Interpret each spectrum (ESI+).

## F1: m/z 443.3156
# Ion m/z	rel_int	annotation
69.070	1.000	C5H9+
83.086	0.297	C6H11+
283.169	0.215	C19H23O2+
187.075	0.212	C12H11O2+
57.070	0.194	C4H9+
281.154	0.142
125.132	0.138	C9H17+
81.070	0.113	C6H9+
109.101	0.106	C8H13+
95.086	0.102	C7H11+
407.294	0.094	C28H39O2+
107.085	0.080	C8H11+
189.091	0.078	C12H13O2+
123.117	0.068	C9H15+
Identity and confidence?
Composition C28H43O4+; not identified further. Estimated probability 1.00. Elutes at 479 s.

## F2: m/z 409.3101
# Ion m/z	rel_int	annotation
69.070	1.000	C5H9+
409.308	0.680	C28H41O2+ precursor
83.086	0.534	C6H11+
229.158	0.247	C16H21O+
57.070	0.234	C4H9+
81.070	0.185	C6H9+
89.060	0.167
95.085	0.151	C7H11+
109.101	0.134	C8H13+
267.174	0.115	C19H23O+
391.297	0.115
107.085	0.106	C8H11+
71.086	0.104	C5H11+
173.096	0.101	C12H13O+
Which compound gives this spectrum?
Composition C28H41O2+; not identified further. Estimated probability 0.99. Elutes at 482 s.

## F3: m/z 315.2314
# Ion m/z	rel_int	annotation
315.232	1.000	C21H31O2+ precursor
69.070	0.421	C5H9+
149.132	0.250	C11H17+
81.070	0.223	C6H9+
57.070	0.192	C4H9+
83.086	0.183	C6H11+
296.331	0.164
95.086	0.131	C7H11+
93.070	0.130	C7H9+
91.054	0.102	C7H7+
71.086	0.102	C5H11+
121.101	0.098	C9H13+
107.086	0.097	C8H11+
109.101	0.083	C8H13+
What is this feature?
Composition C21H31O2+; not identified further. Estimated probability 1.00. Elutes at 492 s.

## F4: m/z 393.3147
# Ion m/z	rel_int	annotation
69.070	1.000	C5H9+
83.086	0.323	C6H11+
267.174	0.184	C19H23O+
57.070	0.179	C4H9+
95.086	0.172	C7H11+
375.305	0.157	C28H39+
227.143	0.148	C16H19O+
81.070	0.145	C6H9+
109.101	0.113	C8H13+
241.159	0.106	C17H21O+
149.023	0.103
249.163	0.087	C19H21+
305.225	0.086
251.179	0.084	C19H23+
Annotation?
Composition C28H41O+; not identified further. Likely class: Steroids and steroid derivatives. Estimated probability 0.93. Elutes at 489 s.

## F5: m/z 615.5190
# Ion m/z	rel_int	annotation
109.101	1.000	C8H13+
207.211	0.982	C15H27+
69.070	0.852	C5H9+
231.211	0.840	C17H27+
85.065	0.784	C5H9O+
83.086	0.727	C6H11+
249.221	0.627	C17H29O+
123.117	0.620	C9H15+
151.112	0.612	C10H15O+
125.132	0.592	C9H17+
97.101	0.527	C7H13+
225.221	0.522	C15H29O+
111.117	0.438	C8H15+
125.096	0.426	C8H13O+
Annotation?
Ion C36H71O7+; neutral C36H70O7, RDBE 2; structure open. Elutes at 487 s.

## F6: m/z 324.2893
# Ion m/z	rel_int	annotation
324.290	1.000	C20H38NO2+ precursor
284.295	0.959
285.298	0.106
306.278	0.059	C20H36NO+
95.086	0.022
57.070	0.019
83.086	0.019
69.070	0.018
97.101	0.017
88.075	0.016
135.117	0.014
71.086	0.013
109.101	0.013
149.132	0.011
Identity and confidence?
Composition C20H38NO2+; not identified further. Estimated probability 0.99. Elutes at 500 s.

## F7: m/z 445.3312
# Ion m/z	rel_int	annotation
69.070	1.000	C5H9+
83.086	0.300	C6H11+
57.070	0.210	C4H9+
187.075	0.142	C12H11O2+
283.169	0.140
125.133	0.139	C9H17+
95.086	0.101	C7H11+
281.153	0.100
109.101	0.098	C8H13+
81.070	0.095	C6H9+
70.073	0.087
107.086	0.078	C8H11+
284.172	0.077
175.075	0.058	C11H11O2+
Which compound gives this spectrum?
Ion C28H45O4+, likely [M+H]+ of C28H44O4; structure open. Estimated probability 0.98. Elutes at 479 s.
Ranked candidates for C28H44O4 [M+H]+: 3beta,5alpha,9alpha-trihydroxyergosta-7,22-dien-6-one, CC(C)C(C)C=CC(C)C1CCC2C3=CC(=O)C4(O)CC(O)CCC4(C)C3(O)CCC21C 0.09 | CC(C)C(C)C=CC(C)C1CCC2C3=CC(=O)C4CCC(O)C(O)(O)C4(C)C3CCC21C 0.08 | CC(C)C(C)C=CC(C)C1CCC2C3=CC(=O)C4(O)C(O)C(O)CCC4(C)C3CCC21C 0.07 | CC(C)C(C)C=CC(C)C1CCC2C1(C)CCC1C23OOC2(C=C3O)CC(O)CCC12C 0.05 | other 0.71

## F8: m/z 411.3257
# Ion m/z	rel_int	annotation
69.070	1.000	C5H9+
83.086	0.260	C6H11+
57.070	0.180	C4H9+
393.314	0.124	C28H41O+
81.070	0.103	C6H9+
269.190	0.098	C19H25O+
95.086	0.096	C7H11+
125.133	0.089	C9H17+
109.101	0.086	C8H13+
107.086	0.067	C8H11+
123.117	0.061	C9H15+
131.085	0.057	C10H11+
147.117	0.054	C11H15+
251.178	0.054
Annotation?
Composition C28H43O2+; not identified further. Likely class: Steroids and steroid derivatives. Estimated probability 1.00. Elutes at 474 s.

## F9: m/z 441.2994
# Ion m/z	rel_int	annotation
69.070	1.000	C5H9+
149.132	0.900	C11H17+
315.232	0.900	C21H31O2+
109.065	0.465	C7H9O+
83.086	0.451	C6H11+
191.107	0.314	C12H15O2+
125.133	0.295	C9H17+
95.086	0.262	C7H11+
57.070	0.240	C4H9+
219.211	0.221	C16H27+
316.234	0.195
81.070	0.194	C6H9+
245.153	0.189	C16H21O2+
109.101	0.183	C8H13+
Best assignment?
Ion formula probably C28H41O4+. Estimated probability 0.88. Elutes at 489 s.

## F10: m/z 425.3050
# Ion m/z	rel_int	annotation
69.070	1.000	C5H9+
83.085	0.399	C6H11+
95.086	0.297	C7H11+
109.101	0.279	C8H13+
81.070	0.242	C6H9+
57.070	0.242	C4H9+
123.117	0.174	C9H15+
135.117	0.153	C10H15+
187.075	0.144	C12H11O2+
107.085	0.129	C8H11+
121.101	0.122	C9H13+
147.117	0.121	C11H15+
149.133	0.110	C11H17+
283.170	0.109
Annotation?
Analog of Ergosterol peroxide (CC(C)C(C)C=CC(C)C1CCC2C1(C)CCC1C23C=CC2(CC(O)CCC12C)OO3); mass difference -4.0313, -H4. So [M+H]+ of C28H40O3. Treat the relationship as a lead only. Elutes at 481 s.

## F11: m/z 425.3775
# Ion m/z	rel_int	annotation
69.070	1.000	C5H9+
385.179	0.495
95.085	0.483	C7H11+
57.070	0.468	C4H9+
109.101	0.442	C8H13+
83.086	0.412	C6H11+
81.070	0.371	C6H9+
71.086	0.333	C5H11+
123.117	0.323	C9H15+
201.241	0.276
133.101	0.262	C10H13+
200.237	0.250
107.085	0.245	C8H11+
135.117	0.232	C10H15+
Best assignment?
Composition C30H49O+; not identified further. Estimated probability 0.99. Elutes at 495 s.

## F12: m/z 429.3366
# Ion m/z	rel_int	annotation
69.070	1.000	C5H9+
83.086	0.283	C6H11+
57.070	0.182	C4H9+
191.107	0.164	C12H15O2+
241.195	0.123
125.133	0.110
95.086	0.088	C7H11+
81.070	0.079	C6H9+
107.086	0.074	C8H11+
393.315	0.072	C28H41O+
109.101	0.068	C8H13+
149.132	0.065	C11H17+
135.117	0.057	C10H15+
133.101	0.055	C10H13+
Annotation?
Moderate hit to Ergosterol peroxide, C(=CC(C)C1CCC2C1(C)CCC1C23C=CC2(CC(O)CCC12C)OO3)C(C)C(C)C; C28H44O3 as [M+H]+. The formula is firmer than the structure. Elutes at 484 s.

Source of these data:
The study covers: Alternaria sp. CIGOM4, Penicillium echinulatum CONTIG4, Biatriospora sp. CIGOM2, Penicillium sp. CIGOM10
Acquired on: Q Exactive Plus
Study design: Fungal strains isolated from deep-sea sediments of the Gulf of Mexico were grown on rice medium under different temperature, light and salinity conditions (OSMAC) to explore their chemistry and antimicrobial potential. Extracts were profiled by LC-MS/MS and molecular networking.
Material: rice culture organic extract
Project: CIGOM SELECTED 15 g 20210726 MASSIVE
